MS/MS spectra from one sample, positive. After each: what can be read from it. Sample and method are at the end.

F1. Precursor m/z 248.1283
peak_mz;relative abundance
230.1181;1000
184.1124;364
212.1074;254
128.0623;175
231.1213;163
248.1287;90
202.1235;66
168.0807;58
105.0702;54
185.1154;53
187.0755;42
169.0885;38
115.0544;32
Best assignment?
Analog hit: a known compound | O=c1ccn(CCO)c(C(O)c2ccccc2)c1O | [M+H]+ | delta -13.9793 | +H2 -O. Ion C14H18NO3+, neutral C14H17NO3. The link is tentative. It comes off at 6.1 min.
Peak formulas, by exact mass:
  168.0807: C12H10N+ (loss of C2H8O3)
  184.1124: C13H14N+ (loss of CH2O2 + H2O)
  202.1235: C13H16NO+ (loss of CH2O2)
  212.1074: C14H14NO+ (loss of 2 H2O)
  230.1181: C14H16NO2+ (loss of H2O)
  248.1287: C14H18NO3+ precursor

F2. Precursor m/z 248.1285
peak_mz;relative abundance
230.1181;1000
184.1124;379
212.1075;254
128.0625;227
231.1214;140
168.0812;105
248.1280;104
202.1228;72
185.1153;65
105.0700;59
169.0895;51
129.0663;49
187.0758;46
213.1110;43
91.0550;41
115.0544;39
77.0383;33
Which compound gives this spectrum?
Likely formula C14H17NO3 ([M+H]+, ion C14H18NO3+). It comes off at 6.1 min.
Peak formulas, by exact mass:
  91.0550: C7H7+
  105.0700: C8H9+
  128.0625: C10H8+•
  168.0812: C12H10N+ (loss of C2H8O3)
  184.1124: C13H14N+ (loss of CH2O2 + H2O)
  187.0758: C12H11O2+ (loss of C2H7NO)
  202.1228: C13H16NO+ (loss of CH2O2)
  212.1075: C14H14NO+ (loss of 2 H2O)
  230.1181: C14H16NO2+ (loss of H2O)
  248.1280: C14H18NO3+ precursor

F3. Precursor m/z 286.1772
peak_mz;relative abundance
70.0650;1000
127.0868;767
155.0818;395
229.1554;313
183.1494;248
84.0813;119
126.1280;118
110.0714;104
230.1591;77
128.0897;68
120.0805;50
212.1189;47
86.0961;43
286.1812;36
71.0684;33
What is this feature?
Likely formula C13H23N3O4 ([M+H]+, ion C13H24N3O4+). Class: Polypeptides. It comes off at 6.1 min.
Peak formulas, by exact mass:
  70.0650: C4H8N+
  84.0813: C5H10N+
  86.0961: C5H12N+
  110.0714: C5H8N3+
  120.0805: C8H10N+
  126.1280: C8H16N+
  127.0868: C6H11N2O+
  155.0818: C7H11N2O2+
  183.1494: C10H19N2O+
  229.1554: C11H21N2O3+ (loss of C2H3NO)

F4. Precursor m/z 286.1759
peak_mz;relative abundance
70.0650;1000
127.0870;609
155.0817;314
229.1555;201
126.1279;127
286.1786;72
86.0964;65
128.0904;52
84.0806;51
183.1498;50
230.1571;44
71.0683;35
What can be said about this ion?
Likely formula C13H23N3O4 ([M+H]+, ion C13H24N3O4+). Class: Polypeptides. It comes off at 6.2 min.
Peak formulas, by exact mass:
  70.0650: C4H8N+
  84.0806: C5H10N+
  86.0964: C5H12N+
  126.1279: C8H16N+
  127.0870: C6H11N2O+
  155.0817: C7H11N2O2+
  183.1498: C10H19N2O+
  229.1555: C11H21N2O3+ (loss of C2H3NO)
  286.1786: C13H24N3O4+ precursor

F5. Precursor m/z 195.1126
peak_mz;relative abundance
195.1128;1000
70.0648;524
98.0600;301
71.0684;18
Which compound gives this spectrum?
Ion formula C10H15N2O2+; adduct and structure open. It comes off at 6.2 min.
Peak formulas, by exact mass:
  70.0648: C4H8N+
  98.0600: C5H8NO+ (loss of C5H7NO)
  195.1128: C10H15N2O2+ precursor

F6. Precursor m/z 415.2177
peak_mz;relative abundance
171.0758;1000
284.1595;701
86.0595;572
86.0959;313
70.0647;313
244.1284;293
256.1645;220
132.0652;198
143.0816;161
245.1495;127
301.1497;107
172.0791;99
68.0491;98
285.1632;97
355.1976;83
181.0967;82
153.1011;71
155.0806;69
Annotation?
Likely formula C18H30N4O7 ([M+H]+, ion C18H31N4O7+). It comes off at 6.3 min.
Peak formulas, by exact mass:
  68.0491: C4H6N+
  70.0647: C4H8N+
  86.0595: C4H8NO+
  86.0959: C5H12N+
  132.0652: C5H10NO3+
  143.0816: C6H11N2O2+
  155.0806: C7H11N2O2+
  171.0758: C7H11N2O3+
  181.0967: C9H13N2O2+
  244.1284: C10H18N3O4+
  245.1495: C11H21N2O4+
  256.1645: C12H22N3O3+
  284.1595: C13H22N3O4+
  301.1497: C12H21N4O5+
  355.1976: C16H27N4O5+ (loss of C2H4O2)
Ranked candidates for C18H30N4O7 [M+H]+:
  CC(C)CC(NC(=O)CNC(=O)C1CC(O)CN1)C(=O)N1CC(O)CC1C(=O)O (in silico) 7%
  CC(=O)NC(C)C(=O)NCC(=O)NC(CC(C)C)C(=O)N1CC(O)CC1C(=O)O (in silico) 3%
  not listed 90%

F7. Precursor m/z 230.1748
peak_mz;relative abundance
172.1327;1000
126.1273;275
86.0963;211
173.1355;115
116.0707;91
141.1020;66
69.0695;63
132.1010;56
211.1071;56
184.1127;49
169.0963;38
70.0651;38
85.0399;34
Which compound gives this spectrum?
Likely formula C12H23NO3 ([M+H]+, ion C12H24NO3+). Class: Carboxylic acids and derivatives. It comes off at 6.3 min.
Peak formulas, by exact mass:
  69.0695: C5H9+
  86.0963: C5H12N+
  116.0707: C5H10NO2+
  126.1273: C8H16N+
  132.1010: C6H14NO2+ (loss of C6H10O)
  172.1327: C9H18NO2+ (loss of C3H6O)
Ranked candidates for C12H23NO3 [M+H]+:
  4-methyl-2-[(2-methyl-4-oxopentan-2-yl)amino]pentanoic acid, CC(=O)CC(C)(C)NC(CC(C)C)C(=O)O 8%
  CCC(C)C(NC(C)(C)CC(C)=O)C(=O)O (in silico) 5%
  not listed 87%

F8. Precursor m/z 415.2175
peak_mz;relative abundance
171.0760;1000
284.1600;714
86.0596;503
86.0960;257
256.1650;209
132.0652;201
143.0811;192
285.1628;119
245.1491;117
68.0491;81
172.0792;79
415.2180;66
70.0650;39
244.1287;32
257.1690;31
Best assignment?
Likely formula C18H30N4O7 ([M+H]+, ion C18H31N4O7+). Class: Carboxylic acids and derivatives. It comes off at 6.4 min.
Peak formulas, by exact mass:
  68.0491: C4H6N+
  86.0596: C4H8NO+
  86.0960: C5H12N+
  132.0652: C5H10NO3+
  143.0811: C6H11N2O2+
  171.0760: C7H11N2O3+
  245.1491: C11H21N2O4+
  256.1650: C12H22N3O3+
  284.1600: C13H22N3O4+
  415.2180: C18H31N4O7+ precursor
Ranked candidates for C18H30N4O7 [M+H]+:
  CC(C)CC(NC(=O)CNC(=O)C1CC(O)CN1)C(=O)N1CC(O)CC1C(=O)O (in silico) 10%
  not listed 90%

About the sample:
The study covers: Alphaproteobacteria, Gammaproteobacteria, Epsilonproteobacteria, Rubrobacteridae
Mass spectrometer: maXis
Material: bacterial cells
Extract: acetone extract of biomass
Method: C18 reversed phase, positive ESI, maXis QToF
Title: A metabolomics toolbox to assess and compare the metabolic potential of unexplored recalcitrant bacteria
